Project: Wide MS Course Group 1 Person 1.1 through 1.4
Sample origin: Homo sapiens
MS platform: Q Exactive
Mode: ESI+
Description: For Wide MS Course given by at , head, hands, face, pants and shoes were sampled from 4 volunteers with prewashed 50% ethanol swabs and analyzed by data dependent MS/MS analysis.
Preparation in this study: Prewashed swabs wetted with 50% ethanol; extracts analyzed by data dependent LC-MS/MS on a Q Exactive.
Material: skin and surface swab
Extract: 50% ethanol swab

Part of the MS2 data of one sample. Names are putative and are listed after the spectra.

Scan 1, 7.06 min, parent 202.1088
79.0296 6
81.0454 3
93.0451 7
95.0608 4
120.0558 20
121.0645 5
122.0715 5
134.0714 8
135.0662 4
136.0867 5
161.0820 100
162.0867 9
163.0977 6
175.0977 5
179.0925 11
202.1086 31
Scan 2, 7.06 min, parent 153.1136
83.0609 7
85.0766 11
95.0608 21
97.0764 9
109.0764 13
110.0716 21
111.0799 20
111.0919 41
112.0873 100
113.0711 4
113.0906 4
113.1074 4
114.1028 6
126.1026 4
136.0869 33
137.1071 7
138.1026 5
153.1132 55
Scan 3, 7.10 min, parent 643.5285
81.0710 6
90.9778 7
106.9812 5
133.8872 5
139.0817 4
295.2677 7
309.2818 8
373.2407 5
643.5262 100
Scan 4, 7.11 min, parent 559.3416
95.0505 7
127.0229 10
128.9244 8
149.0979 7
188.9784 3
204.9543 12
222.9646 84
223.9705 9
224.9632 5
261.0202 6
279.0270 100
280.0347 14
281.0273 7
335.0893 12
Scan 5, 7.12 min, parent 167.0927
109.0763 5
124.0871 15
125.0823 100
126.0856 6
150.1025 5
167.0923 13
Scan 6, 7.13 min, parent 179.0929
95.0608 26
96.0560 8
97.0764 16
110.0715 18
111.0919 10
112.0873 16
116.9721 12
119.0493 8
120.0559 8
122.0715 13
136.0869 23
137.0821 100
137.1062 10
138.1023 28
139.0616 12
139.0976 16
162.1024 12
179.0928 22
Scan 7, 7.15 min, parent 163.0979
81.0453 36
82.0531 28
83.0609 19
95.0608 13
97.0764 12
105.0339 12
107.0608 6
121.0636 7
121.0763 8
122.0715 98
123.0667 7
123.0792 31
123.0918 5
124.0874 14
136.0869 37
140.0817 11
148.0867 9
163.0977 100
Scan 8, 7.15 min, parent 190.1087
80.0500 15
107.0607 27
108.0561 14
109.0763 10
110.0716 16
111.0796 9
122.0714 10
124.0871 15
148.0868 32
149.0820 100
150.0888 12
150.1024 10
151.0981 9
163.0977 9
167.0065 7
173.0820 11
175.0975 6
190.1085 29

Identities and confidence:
1 (202.1088): Ion formula C10H12N5+; adduct and structure open.
Peak formulas, by exact mass: 79.0296 C4H3N2+; 93.0451 C5H5N2+; 120.0558 C6H6N3+; 122.0715 C6H8N3+; 134.0714 C7H8N3+; 135.0662 C6H7N4+; 136.0867 C7H10N3+; 161.0820 C8H9N4+; 163.0977 C8H11N4+; 175.0977 C9H11N4+; 202.1086 C10H12N5+ (precursor)
2 (153.1136): Ion formula C7H13N4+; adduct and structure open.
Peak formulas, by exact mass: 83.0609 C4H7N2+; 85.0766 C4H9N2+; 95.0608 C5H7N2+; 97.0764 C5H9N2+; 109.0764 C6H9N2+; 110.0716 C5H8N3+; 111.0919 C6H11N2+; 112.0873 C5H10N3+; 113.1074 C6H13N2+; 114.1028 C5H12N3+; 136.0869 C7H10N3+; 153.1132 C7H13N4+ (precursor)
3 (643.5285): Unassigned.
4 (559.3416): No annotation.
5 (167.0927): Ion C7H11N4O+, likely [M+H]+ of C7H10N4O; structure open. Likely class: Organonitrogen compounds.
Peak formulas, by exact mass: 109.0763 C6H9N2+; 124.0871 C6H10N3+; 125.0823 C5H9N4+; 167.0923 C7H11N4O+ (precursor)
Structure candidates for C7H10N4O [M+H]+, most likely first: CC(=O)Nc1nc(C)nc(C)n1 (in silico): 0.06; CC(=O)Nc1nnc(C)c(C)n1 (in silico): 0.05; N-[6-(methylamino)pyrimidin-4-yl]acetamide, CNc1cc(NC(C)=O)ncn1: 0.04; something else: 0.85
6 (179.0929): Ion formula C8H11N4O+; adduct and structure open.
Peak formulas, by exact mass: 95.0608 C5H7N2+; 96.0560 C4H6N3+; 97.0764 C5H9N2+; 110.0715 C5H8N3+; 111.0919 C6H11N2+; 112.0873 C5H10N3+; 120.0559 C6H6N3+; 122.0715 C6H8N3+; 136.0869 C7H10N3+; 137.0821 C6H9N4+; 139.0616 C5H7N4O+; 179.0928 C8H11N4O+ (precursor)
7 (163.0979): Ion formula C8H11N4+; adduct and structure open.
Peak formulas, by exact mass: 81.0453 C4H5N2+; 83.0609 C4H7N2+; 95.0608 C5H7N2+; 97.0764 C5H9N2+; 107.0608 C6H7N2+; 121.0763 C7H9N2+; 122.0715 C6H8N3+; 123.0667 C5H7N4+; 123.0792 C6H9N3+•; 123.0918 C7H11N2+; 124.0874 C6H10N3+; 136.0869 C7H10N3+; 163.0977 C8H11N4+ (precursor)
8 (190.1087): Ion formula C9H12N5+; adduct and structure open.
Peak formulas, by exact mass: 80.0500 C5H6N+; 107.0607 C6H7N2+; 108.0561 C5H6N3+; 109.0763 C6H9N2+; 110.0716 C5H8N3+; 122.0714 C6H8N3+; 124.0871 C6H10N3+; 148.0868 C8H10N3+; 149.0820 C7H9N4+; 150.1024 C8H12N3+; 151.0981 C7H11N4+; 163.0977 C8H11N4+; 173.0820 C9H9N4+; 190.1085 C9H12N5+ (precursor)
